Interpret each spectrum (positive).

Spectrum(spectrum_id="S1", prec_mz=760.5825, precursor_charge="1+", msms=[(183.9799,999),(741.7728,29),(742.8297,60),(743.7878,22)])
Ion formula C42H83NO8P+; adduct and structure open. Class: Glycerophospholipids. Retention 4727 s.

Spectrum(spectrum_id="S2", prec_mz=782.5651, precursor_charge="1+", msms=[(146.9820,999,"C2H5NaO4P+"),(184.0735,350),(239.2370,21),(265.2541,22),(467.2537,64,"C23H41NaO6P+"),(523.4773,22),(577.5189,543),(599.5010,834),(723.4941,220,"C39H73NaO8P+"),(782.5674,61,"C42H82NNaO8P+ (precursor)")])
Lipid PC 34:1 (C42H82NO8P, [M+Na]+); chains and positions are not fixed. Retention 4744 s.

Spectrum(spectrum_id="S3", prec_mz=760.5834, precursor_charge="1+", msms=[(184.0370,999,"C4H11NO5P+"),(496.3681,21),(504.4624,25),(524.7244,22),(675.4415,22),(700.6856,42),(701.5980,20),(702.6641,50),(724.7910,26),(741.8232,28),(742.7175,77),(743.6054,33)])
Ion formula C42H83NO8P+; adduct and structure open. Class: Glycerophospholipids. Retention 5069 s.

Spectrum(spectrum_id="S4", prec_mz=984.8883, precursor_charge="1+", msms=[(93.0698,49,"C7H9+"),(95.0853,266,"C7H11+"),(97.1010,114,"C7H13+"),(107.0855,59,"C8H11+"),(109.1011,180,"C8H13+"),(111.1168,63,"C8H15+"),(121.1013,145,"C9H13+"),(123.1168,129,"C9H15+"),(135.1170,148,"C10H15+"),(137.1326,49,"C10H17+"),(149.1324,66,"C11H17+"),(163.1480,49,"C12H19+"),(247.2421,69,"C18H31+"),(265.2529,167,"C18H33O+"),(339.2906,59,"C21H39O3+"),(347.3319,49,"C24H43O+"),(349.3466,51,"C24H45O+"),(575.5029,42,"C37H67O4+"),(601.5193,249,"C39H69O4+"),(603.5352,400,"C39H71O4+"),(629.5498,78,"C41H73O4+"),(631.5656,71,"C41H75O4+"),(657.5801,108,"C43H77O4+"),(659.5971,68,"C43H79O4+"),(683.5946,66,"C45H79O4+"),(685.6130,999,"C45H81O4+"),(687.6292,269,"C45H83O4+"),(711.6262,59,"C47H83O4+")])
[M+NH4]+ of TG 60:4, C63H114O6 (rule-based lipid annotation). Retention 4359 s.

Spectrum(spectrum_id="S5", prec_mz=369.3500, precursor_charge="1+", msms=[(95.0854,46,"C7H11+"),(97.1010,19,"C7H13+"),(109.1011,65,"C8H13+"),(121.1013,29,"C9H13+"),(123.1169,36,"C9H15+"),(133.1013,26,"C10H13+"),(135.1170,98,"C10H15+"),(147.1170,142,"C11H15+"),(149.1327,59,"C11H17+"),(161.1326,128,"C12H17+"),(163.1483,30,"C12H19+"),(175.1483,67,"C13H19+"),(189.1640,49,"C14H21+"),(201.1640,24,"C15H21+"),(203.1796,45,"C15H23+"),(205.1951,21,"C15H25+"),(215.1796,55,"C16H23+"),(217.1953,26,"C16H25+"),(219.2108,26,"C16H27+"),(229.1953,32,"C17H25+"),(233.2267,40,"C17H29+"),(243.2110,65,"C18H27+"),(247.2425,27,"C18H31+"),(257.2268,49,"C19H29+"),(259.2421,53,"C19H31+"),(273.2581,35,"C20H33+"),(287.2735,45,"C21H35+"),(369.3519,999,"C27H45+ (precursor)")])
Ion formula C27H45+; adduct and structure open. Class: Steroids and steroid derivatives. Retention 4392 s.

Spectrum(spectrum_id="S6", prec_mz=605.5477, precursor_charge="1+", msms=[(93.0697,71,"C7H9+"),(95.0854,634,"C7H11+"),(96.0886,26),(97.1010,348,"C7H13+"),(107.0854,75,"C8H11+"),(109.1011,439,"C8H13+"),(110.1044,22),(111.1168,173,"C8H15+"),(121.1013,250,"C9H13+"),(123.1169,232,"C9H15+"),(125.1327,36,"C9H17+"),(135.1170,268,"C10H15+"),(137.1326,113,"C10H17+"),(139.1119,23),(149.1327,132,"C11H17+"),(151.1484,69,"C11H19+"),(153.1276,33,"C10H17O+"),(163.1484,56,"C12H19+"),(165.1640,58,"C12H21+"),(177.1640,25),(239.2372,21),(247.2424,106,"C18H31+"),(249.2580,28,"C18H33+"),(265.2529,220,"C18H33O+"),(266.2563,27),(267.2686,83,"C18H35O+"),(293.2842,28,"C20H37O+"),(605.5513,999,"C39H73O4+ (precursor)")])
Ion formula C39H73O4+; adduct and structure open. Class: Glycerolipids. Retention 4351 s.

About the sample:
Organism: Homo sapiens
MS platform: LTQ Orbitrap Velos
Method: lipidomics, positive mode
Material: Calu-3 2B4 cells
Time: 12 hours
Treatment: MERS-CoV delta4b mutant infection
Data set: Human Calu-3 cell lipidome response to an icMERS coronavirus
